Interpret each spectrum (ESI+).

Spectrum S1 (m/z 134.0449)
74.0237 = 100% <C2H4NO2+ (C2H4O2 lost)>
87.0997 = 13%
88.0393 = 85% <C3H6NO2+ (CH2O2 lost)>
88.0757 = 9%
106.0863 = 7%
107.0854 = 7%
111.0232 = 16%
116.0342 = 15% <C4H6NO3+ (H2O lost)>
116.0706 = 8%
120.0236 = 20%
Identity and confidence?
Aspartic acid, NC(CC(=O)O)C(=O)O; C4H7NO4, [M+H]+. No standard was run. Class: Carboxylic acids and derivatives. It comes off at 21 s.
Possible structures for C4H7NO4 [M+H]+ (probability): Aspartic acid, NC(CC(=O)O)C(=O)O (0.92); other (0.08)

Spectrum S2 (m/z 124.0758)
67.0543 = 2% <C5H7+ (C2H3NO lost)>
79.0542 = 3% <C6H7+ (CH3NO lost)>
80.0494 = 3% <C5H6N+ (C2H4O lost)>
81.0699 = 3% <C6H9+ (HNCO lost)>
95.0491 = 5% <C6H7O+ (CH3N lost)>
96.0443 = 5% <C5H6NO+ (C2H4 lost)>
97.0285 = 3%
97.0648 = 4% <C6H9O+ (HCN lost)>
111.0233 = 2%
124.0757 = 100% <C7H10NO+ (precursor)>
Identity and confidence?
Ion formula C7H10NO+; adduct and structure open. It comes off at 23 s.

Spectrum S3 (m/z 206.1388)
76.0757 = 99% <C3H10NO+>
99.0440 = 10%
102.0549 = 25% <C4H8NO2+>
120.0808 = 17%
125.0597 = 11%
149.0960 = 10%
170.1174 = 17% <C9H16NO2+ (2 H2O lost)>
171.0652 = 19%
188.1282 = 34% <C9H18NO3+ (H2O lost)>
206.1389 = 100% <C9H20NO4+ (precursor)>
What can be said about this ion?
[M+H]+ of C9H19NO4. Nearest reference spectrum Dexpanthenol, CC(C)(CO)C(O)C(=O)NCCCO; the fit is partial, so an isomer is as likely. Class: Lipids and lipid-like molecules / Fatty Acyls. It comes off at 29 s.

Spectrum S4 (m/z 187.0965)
81.0699 = 87% <C6H9+>
95.0855 = 43% <C7H11+ (C2H4O4 lost)>
99.0441 = 52% <C5H7O2+ (C4H8O2 lost)>
99.0804 = 41% <C6H11O+ (C3H4O3 lost)>
109.0647 = 48% <C7H9O+ (C2H6O3 lost)>
123.0804 = 93% <C8H11O+ (CH2O2 + H2O lost)>
127.0753 = 43% <C7H11O2+ (C2H4O2 lost)>
141.0910 = 100% <C8H13O2+ (CH2O2 lost)>
151.0753 = 51% <C9H11O2+ (2 H2O lost)>
169.0856 = 52% <C9H13O3+ (H2O lost)>
What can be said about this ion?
Likely formula C9H14O4 ([M+H]+, ion C9H15O4+). It comes off at 30 s.

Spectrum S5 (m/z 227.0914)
85.0657 = 6% <C5H9O+>
100.1120 = 7%
113.9637 = 5%
121.0648 = 8% <C8H9O+>
137.0598 = 7% <C8H9O2+ (C3H6O3 lost)>
149.0597 = 16% <C9H9O2+ (C2H6O3 lost)>
167.0702 = 100% <C9H11O3+ (C2H4O2 lost)>
177.0545 = 44% <C10H9O3+ (CH6O2 lost)>
209.0789 = 16%
227.0883 = 15%
What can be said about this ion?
Likely formula C11H14O5 ([M+H]+, ion C11H15O5+). It comes off at 30 s.

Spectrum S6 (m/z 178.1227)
58.0654 = 13% <C3H8N+>
73.0284 = 14%
91.0542 = 7% <C7H7+ (C4H9NO lost)>
97.0648 = 20% <C6H9O+ (C5H7N lost)>
119.0492 = 33% <C8H7O+ (C3H9N lost)>
141.0910 = 17%
142.0943 = 7%
147.0440 = 19%
161.0597 = 9%
178.1225 = 100% <C11H16NO+ (precursor)>
Identity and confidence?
Ion formula C11H16NO+; adduct and structure open. It comes off at 30 s.
Possible structures for C11H16NO [M]+ (probability): trimethyl(phenacyl)azanium, C[N+](C)(C)CC(=O)c1ccccc1 (0.33); other (0.67)

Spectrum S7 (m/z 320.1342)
85.0285 = 22% <C4H5O2+>
97.0284 = 7% <C5H5O2+>
99.0440 = 6% <C5H7O2+>
109.0285 = 39% <C6H5O2+>
127.0390 = 6% <C6H7O3+>
141.0546 = 100% <C7H9O3+>
145.0495 = 13% <C6H9O4+>
157.0496 = 8% <C7H9O4+>
259.1149 = 23%
303.1391 = 9%
What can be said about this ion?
Likely formula C13H18O8 ([M+NH4]+, ion C13H22NO8+). It comes off at 31 s.

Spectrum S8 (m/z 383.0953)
87.0442 = 2% <C4H7O2+>
164.9204 = 2%
184.0738 = 2% <C9H12O4+•>
185.0420 = 18% <C6H10NaO5+>
204.0660 = 2%
220.0710 = 5% <C10H13NaO4+•>
221.0437 = 11% <C11H9O5+>
221.0763 = 9%
252.0729 = 14%
383.0937 = 100% <C15H20NaO10+ (precursor)>
What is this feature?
Likely formula C15H20O10 ([M+Na]+, ion C15H20NaO10+). It comes off at 32 s.

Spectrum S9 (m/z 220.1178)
87.0440 = 37% <C4H7O2+>
101.0597 = 57% <C5H9O2+>
111.0441 = 44% <C6H7O2+>
125.0597 = 41% <C7H9O2+ (C2H9NO3 lost)>
129.0545 = 43% <C6H9O3+ (C3H9NO2 lost)>
167.0701 = 42% <C9H11O3+ (2 H2O + NH3 lost)>
176.1183 = 41%
185.0809 = 100% <C9H13O4+ (H2O + NH3 lost)>
203.0912 = 65% <C9H15O5+ (NH3 lost)>
220.1175 = 40% <C9H18NO5+ (precursor)>
What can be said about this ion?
Ion formula C9H18NO5+; adduct and structure open. It comes off at 32 s.

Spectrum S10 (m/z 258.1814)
96.0808 = 10% <C6H10N+>
99.0441 = 11% <C5H7O2+>
114.0913 = 100% <C6H12NO+>
128.0705 = 23% <C6H10NO2+>
217.0287 = 49%
224.1280 = 14%
235.0391 = 35%
240.1237 = 10%
241.1546 = 50% <C12H21N2O3+ (NH3 lost)>
258.1789 = 23% <C12H24N3O3+ (precursor)>
Annotation?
Ion formula C12H24N3O3+; adduct and structure open. It comes off at 33 s.

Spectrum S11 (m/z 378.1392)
85.0283 = 13% <C4H5O2+>
95.0490 = 8% <C6H7O+>
123.0441 = 12% <C7H7O2+>
137.0596 = 28% <C8H9O2+>
140.0468 = 34% <C7H8O3+•>
155.0703 = 57% <C8H11O3+>
181.0507 = 15%
181.0858 = 98% <C10H13O3+>
199.0600 = 100% <C9H11O5+>
199.0966 = 68% <C10H15O4+>
What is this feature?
Glucosyringic acid, COc1cc(C(=O)O)cc(OC)c1OC1OC(CO)C(O)C(O)C1O or a close isomer (C15H20O10, [M+NH4]+). Class: Tannins. It comes off at 33 s.
Possible structures for C15H20O10 [M+NH4]+ (probability): Glucosyringic acid, COc1cc(C(=O)O)cc(OC)c1OC1OC(CO)C(O)C(O)C1O (0.35); Benzoic acid + 1O, 2MeO, O-Hex, COc1cc(C(=O)OC2OC(CO)C(O)C(O)C2O)cc(OC)c1O (0.18); other (0.47)

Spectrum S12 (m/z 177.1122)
58.0653 = 8%
81.0699 = 7% <C6H9+ (C2H8O4 lost)>
95.0856 = 7% <C7H11+ (CH6O4 lost)>
97.0648 = 91% <C6H9O+ (C2H8O3 lost)>
119.0491 = 18%
123.0804 = 11% <C8H11O+ (3 H2O lost)>
128.9507 = 13%
131.9742 = 7%
141.0909 = 100% <C8H13O2+ (2 H2O lost)>
146.9613 = 16%
Which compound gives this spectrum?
Likely formula C8H16O4 ([M+H]+, ion C8H17O4+). It comes off at 33 s.
Possible structures for C8H16O4 [M+H]+ (probability): CC(O)C1(O)CCC(O)OC1C (in silico) (0.18); 2,3-Dihydropyrenophorolic acid, CC(O)CCC(O)CCC(=O)O (0.04); other (0.78)

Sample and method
Source given for the study: built environment
MS platform: Q Exactive
Study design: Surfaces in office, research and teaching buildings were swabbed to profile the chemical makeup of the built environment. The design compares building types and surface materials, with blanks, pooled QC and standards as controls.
Material: metal surface swab
Method: C18 positive ESI Q Exactive Plus
Extract: 50% ethanol
Setting: research building
Surface location: door_handle_office
Study: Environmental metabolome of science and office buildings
Tags: built environment
